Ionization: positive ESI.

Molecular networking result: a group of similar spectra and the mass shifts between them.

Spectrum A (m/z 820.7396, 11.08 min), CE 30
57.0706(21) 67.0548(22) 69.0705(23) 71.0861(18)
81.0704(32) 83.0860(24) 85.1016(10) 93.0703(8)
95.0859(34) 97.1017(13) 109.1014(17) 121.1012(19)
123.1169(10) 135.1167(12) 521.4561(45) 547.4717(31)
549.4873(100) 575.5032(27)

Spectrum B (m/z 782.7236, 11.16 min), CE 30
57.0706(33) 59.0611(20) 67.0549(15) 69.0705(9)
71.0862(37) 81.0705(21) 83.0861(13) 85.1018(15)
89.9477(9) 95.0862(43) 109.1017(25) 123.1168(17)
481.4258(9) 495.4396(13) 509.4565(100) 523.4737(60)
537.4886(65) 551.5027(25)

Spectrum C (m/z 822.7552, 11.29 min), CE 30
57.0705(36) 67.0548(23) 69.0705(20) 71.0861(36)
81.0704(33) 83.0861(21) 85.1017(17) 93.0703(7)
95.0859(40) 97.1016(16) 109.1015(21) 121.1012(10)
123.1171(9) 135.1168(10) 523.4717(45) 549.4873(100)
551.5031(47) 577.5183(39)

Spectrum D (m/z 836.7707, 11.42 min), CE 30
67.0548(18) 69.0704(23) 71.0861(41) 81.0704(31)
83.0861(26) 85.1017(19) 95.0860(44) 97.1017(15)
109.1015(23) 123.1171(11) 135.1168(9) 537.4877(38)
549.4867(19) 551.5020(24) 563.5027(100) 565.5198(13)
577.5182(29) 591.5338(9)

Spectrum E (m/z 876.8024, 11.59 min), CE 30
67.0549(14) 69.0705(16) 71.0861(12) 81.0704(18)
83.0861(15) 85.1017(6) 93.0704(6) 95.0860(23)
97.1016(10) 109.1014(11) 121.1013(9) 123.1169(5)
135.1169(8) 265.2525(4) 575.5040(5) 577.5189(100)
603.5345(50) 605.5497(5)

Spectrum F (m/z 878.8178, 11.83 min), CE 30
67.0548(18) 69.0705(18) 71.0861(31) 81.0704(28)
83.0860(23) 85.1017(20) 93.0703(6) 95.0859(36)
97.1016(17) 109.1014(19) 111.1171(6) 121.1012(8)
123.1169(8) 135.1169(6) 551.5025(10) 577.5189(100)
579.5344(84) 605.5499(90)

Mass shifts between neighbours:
F = C +C4H8 (56.0626)
D = C +CH2 (14.0154)
E = C +C4H6 (54.0471)
C = B +C3H4 (40.0317)
C = A +H2 (2.0156)

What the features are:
C: triacylglycerol; TG 48:1; C51H96O6; [M+NH4]+.
F: Lipid: TG 52:1 (C55H104O6, [M+NH4]+). Sum composition; the individual chains are not resolved.
D: Peaks explained: 109.1015 C8H13+, 95.0860 C7H11+, 83.0861 C6H11+, 81.0704 C6H9+, 71.0861 C5H11+, 69.0704 C5H9+. Level 3: TG 49:1 | C52H98O6 | [M+NH4]+.
E: triacylglycerol; TG 52:2; C55H102O6; [M+NH4]+. Sum composition; the individual chains are not resolved.
B: [M+NH4]+ of TG 45:0, C48H92O6 (rule-based lipid annotation).
A: Peaks explained: 95.0859 C7H11+, 81.0704 C6H9+. triacylglycerol; TG 48:2; C51H94O6; [M+NH4]+. Only the total of carbons and double bonds is known.
